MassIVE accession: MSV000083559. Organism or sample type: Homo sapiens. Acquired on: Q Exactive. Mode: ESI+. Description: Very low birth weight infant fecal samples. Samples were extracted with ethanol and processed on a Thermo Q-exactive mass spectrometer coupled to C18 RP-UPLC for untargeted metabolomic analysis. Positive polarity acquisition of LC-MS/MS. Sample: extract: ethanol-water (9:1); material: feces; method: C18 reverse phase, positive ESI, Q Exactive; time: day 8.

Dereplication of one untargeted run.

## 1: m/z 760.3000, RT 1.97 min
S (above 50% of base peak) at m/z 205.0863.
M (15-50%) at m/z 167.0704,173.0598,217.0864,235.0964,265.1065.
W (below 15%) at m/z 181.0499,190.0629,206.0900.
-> [M+NH4]+ of C34H46O18. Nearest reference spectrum Eleutheroside E, COc1cc(C2OCC3C(c4cc(OC)c(OC5OC(CO)C(O)C(O)C5O)c(OC)c4)OCC23)cc(OC)c1OC1OC(CO)C(O)C(O)C1O; the fit is partial, so an isomer is as likely. Belongs to Lignan glycosides.
Peaks:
m/z 167.0704 C9H11O3+
m/z 173.0598 C11H9O2+
m/z 190.0629 C11H10O3+•
m/z 205.0863 C12H13O3+
m/z 217.0864 C13H13O3+
m/z 235.0964 C13H15O4+
m/z 265.1065 C14H17O5+

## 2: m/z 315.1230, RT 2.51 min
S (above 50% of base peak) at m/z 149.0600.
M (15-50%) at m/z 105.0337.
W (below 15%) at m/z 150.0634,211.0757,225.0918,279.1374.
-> Likely formula C18H18O5 ([M+H]+, ion C18H19O5+).
Ranked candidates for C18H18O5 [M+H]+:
0.42 Diethylene glycol dibenzoate, O=C(OCCOCCOC(=O)c1ccccc1)c1ccccc1
0.58 other
Peaks:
m/z 105.0337 C7H5O+
m/z 149.0600 C9H9O2+
m/z 211.0757 C14H11O2+
m/z 225.0918 C15H13O2+

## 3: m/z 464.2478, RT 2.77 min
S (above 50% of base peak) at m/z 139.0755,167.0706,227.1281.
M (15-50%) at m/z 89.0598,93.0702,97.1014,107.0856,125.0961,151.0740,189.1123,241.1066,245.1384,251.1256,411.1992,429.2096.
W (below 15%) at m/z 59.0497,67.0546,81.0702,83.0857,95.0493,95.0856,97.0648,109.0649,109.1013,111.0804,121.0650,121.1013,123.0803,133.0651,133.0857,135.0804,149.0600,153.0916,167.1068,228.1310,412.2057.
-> Likely formula C21H34O10 ([M+NH4]+, ion C21H38NO10+).
Peaks:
m/z 59.0497 C3H7O+
m/z 67.0546 C5H7+
m/z 81.0702 C6H9+
m/z 83.0857 C6H11+
m/z 89.0598 C4H9O2+
m/z 93.0702 C7H9+
m/z 95.0493 C6H7O+
m/z 95.0856 C7H11+
m/z 97.0648 C6H9O+
m/z 97.1014 C7H13+
m/z 107.0856 C8H11+
m/z 109.0649 C7H9O+
m/z 109.1013 C8H13+
m/z 111.0804 C7H11O+
m/z 121.0650 C8H9O+
m/z 121.1013 C9H13+
m/z 123.0803 C8H11O+
m/z 125.0961 C8H13O+
m/z 133.0651 C9H9O+
m/z 133.0857 C6H13O3+
m/z 135.0804 C9H11O+
m/z 139.0755 C8H11O2+
m/z 149.0600 C9H9O2+
m/z 153.0916 C9H13O2+
m/z 167.0706 C9H11O3+
m/z 167.1068 C10H15O2+
m/z 189.1123 C9H17O4+
m/z 227.1281 C12H19O4+
m/z 241.1066 C12H17O5+
m/z 245.1384 C12H21O5+
m/z 411.1992 C21H31O8+
m/z 429.2096 C21H33O9+

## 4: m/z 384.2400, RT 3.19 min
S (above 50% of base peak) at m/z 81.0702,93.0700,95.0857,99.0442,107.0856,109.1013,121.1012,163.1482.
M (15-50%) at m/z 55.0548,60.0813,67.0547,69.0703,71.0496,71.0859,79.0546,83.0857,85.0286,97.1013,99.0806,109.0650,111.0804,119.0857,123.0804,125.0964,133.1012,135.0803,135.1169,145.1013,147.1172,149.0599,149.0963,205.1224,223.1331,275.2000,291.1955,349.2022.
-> acylcarnitine; CAR 13:3;O2; C20H33NO6; [M+H]+.
Peaks:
m/z 55.0548 C4H7+
m/z 60.0813 C3H10N+
m/z 67.0547 C5H7+
m/z 69.0703 C5H9+
m/z 71.0496 C4H7O+
m/z 71.0859 C5H11+
m/z 79.0546 C6H7+
m/z 81.0702 C6H9+
m/z 83.0857 C6H11+
m/z 85.0286 C4H5O2+
m/z 93.0700 C7H9+
m/z 95.0857 C7H11+
m/z 97.1013 C7H13+
m/z 99.0442 C5H7O2+
m/z 99.0806 C6H11O+
m/z 107.0856 C8H11+
m/z 109.0650 C7H9O+
m/z 109.1013 C8H13+
m/z 111.0804 C7H11O+
m/z 119.0857 C9H11+
m/z 121.1012 C9H13+
m/z 123.0804 C8H11O+
m/z 125.0964 C8H13O+
m/z 133.1012 C10H13+
m/z 135.0803 C9H11O+
m/z 135.1169 C10H15+
m/z 145.1013 C11H13+
m/z 147.1172 C11H15+
m/z 149.0599 C9H9O2+
m/z 149.0963 C10H13O+
m/z 163.1482 C12H19+
m/z 205.1224 C13H17O2+
m/z 223.1331 C13H19O3+
m/z 275.2000 C18H27O2+
m/z 291.1955 C18H27O3+
m/z 349.2022 C20H29O5+

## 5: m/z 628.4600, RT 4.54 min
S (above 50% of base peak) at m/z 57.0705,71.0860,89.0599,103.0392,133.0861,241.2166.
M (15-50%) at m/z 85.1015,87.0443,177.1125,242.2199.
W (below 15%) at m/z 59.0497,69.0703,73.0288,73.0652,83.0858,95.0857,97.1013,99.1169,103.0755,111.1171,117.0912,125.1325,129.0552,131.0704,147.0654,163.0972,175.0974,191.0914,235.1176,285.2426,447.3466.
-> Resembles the [M+NH4]+ spectrum of Polidocanol (CCCCCCCCCCCCOCCOCCOCCOCCOCCOCCOCCOCCOCCO, m/z 600.4681); the precursor differs by +CO. Likely C31H62O11, observed as [M+NH4]+. The scaffold is a hypothesis.
Peaks:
m/z 57.0705 C4H9+
m/z 69.0703 C5H9+
m/z 71.0860 C5H11+
m/z 73.0288 C3H5O2+
m/z 73.0652 C4H9O+
m/z 83.0858 C6H11+
m/z 85.1015 C6H13+
m/z 87.0443 C4H7O2+
m/z 89.0599 C4H9O2+
m/z 97.1013 C7H13+
m/z 99.1169 C7H15+
m/z 111.1171 C8H15+
m/z 117.0912 C6H13O2+
m/z 125.1325 C9H17+
m/z 131.0704 C6H11O3+
m/z 133.0861 C6H13O3+
m/z 163.0972 C7H15O4+
m/z 175.0974 C8H15O4+
m/z 177.1125 C8H17O4+
m/z 241.2166 C15H29O2+
m/z 285.2426 C17H33O3+

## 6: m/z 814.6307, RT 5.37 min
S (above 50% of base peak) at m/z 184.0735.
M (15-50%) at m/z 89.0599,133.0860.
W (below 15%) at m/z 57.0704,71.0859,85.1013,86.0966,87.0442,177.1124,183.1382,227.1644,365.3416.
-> PC 38:2, C46H88NO8P, [M+H]+; phosphatidylcholine by its class-specific fragments.
Peaks:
m/z 57.0704 C4H9+
m/z 71.0859 C5H11+
m/z 85.1013 C6H13+
m/z 86.0966 C5H12N+
m/z 87.0442 C4H7O2+
m/z 183.1382 C11H19O2+
m/z 184.0735 C5H15NO4P+
m/z 227.1644 C13H23O3+
m/z 365.3416 C24H45O2+

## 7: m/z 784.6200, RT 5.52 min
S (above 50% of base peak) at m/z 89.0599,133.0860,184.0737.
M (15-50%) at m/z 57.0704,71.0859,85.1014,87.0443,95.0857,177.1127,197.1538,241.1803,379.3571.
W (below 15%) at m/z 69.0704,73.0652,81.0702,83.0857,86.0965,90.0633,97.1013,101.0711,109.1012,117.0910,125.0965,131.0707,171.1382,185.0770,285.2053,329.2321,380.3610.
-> Level 4: C45H87NO7P+.
Peaks:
m/z 57.0704 C4H9+
m/z 69.0704 C5H9+
m/z 71.0859 C5H11+
m/z 73.0652 C4H9O+
m/z 81.0702 C6H9+
m/z 83.0857 C6H11+
m/z 85.1014 C6H13+
m/z 86.0965 C5H12N+
m/z 87.0443 C4H7O2+
m/z 95.0857 C7H11+
m/z 97.1013 C7H13+
m/z 109.1012 C8H13+
m/z 117.0910 C6H13O2+
m/z 125.0965 C8H13O+
m/z 131.0707 C6H11O3+
m/z 171.1382 C10H19O2+
m/z 184.0737 C5H15NO4P+
m/z 197.1538 C12H21O2+
m/z 241.1803 C14H25O3+
m/z 285.2053 C16H29O4+
m/z 379.3571 C25H47O2+

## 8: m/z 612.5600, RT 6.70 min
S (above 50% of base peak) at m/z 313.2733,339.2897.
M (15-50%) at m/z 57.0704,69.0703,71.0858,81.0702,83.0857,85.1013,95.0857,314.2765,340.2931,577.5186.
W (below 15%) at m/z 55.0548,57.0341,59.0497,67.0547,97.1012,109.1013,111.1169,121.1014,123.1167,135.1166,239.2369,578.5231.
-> Likely formula C37H70O5 ([M+NH4]+, ion C37H74NO5+). Likely class: Glycerolipids.
Peaks:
m/z 55.0548 C4H7+
m/z 57.0341 C3H5O+
m/z 57.0704 C4H9+
m/z 59.0497 C3H7O+
m/z 67.0547 C5H7+
m/z 69.0703 C5H9+
m/z 71.0858 C5H11+
m/z 81.0702 C6H9+
m/z 83.0857 C6H11+
m/z 85.1013 C6H13+
m/z 95.0857 C7H11+
m/z 97.1012 C7H13+
m/z 109.1013 C8H13+
m/z 111.1169 C8H15+
m/z 121.1014 C9H13+
m/z 123.1167 C9H15+
m/z 135.1166 C10H15+
m/z 239.2369 C16H31O+
m/z 313.2733 C19H37O3+
m/z 339.2897 C21H39O3+
m/z 577.5186 C37H69O4+

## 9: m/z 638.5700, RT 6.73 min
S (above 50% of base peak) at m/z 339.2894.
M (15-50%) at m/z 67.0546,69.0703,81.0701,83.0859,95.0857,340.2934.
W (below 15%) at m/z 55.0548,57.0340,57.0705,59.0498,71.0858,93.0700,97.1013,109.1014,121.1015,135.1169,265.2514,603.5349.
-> Level 3: DG 18:1_18:1 | C39H72O5 | [M+NH4]+.
Peaks:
m/z 55.0548 C4H7+
m/z 57.0340 C3H5O+
m/z 57.0705 C4H9+
m/z 59.0498 C3H7O+
m/z 67.0546 C5H7+
m/z 69.0703 C5H9+
m/z 71.0858 C5H11+
m/z 81.0701 C6H9+
m/z 83.0859 C6H11+
m/z 93.0700 C7H9+
m/z 95.0857 C7H11+
m/z 97.1013 C7H13+
m/z 109.1014 C8H13+
m/z 121.1015 C9H13+
m/z 135.1169 C10H15+
m/z 265.2514 C18H33O+
m/z 339.2894 C21H39O3+
m/z 603.5349 C39H71O4+
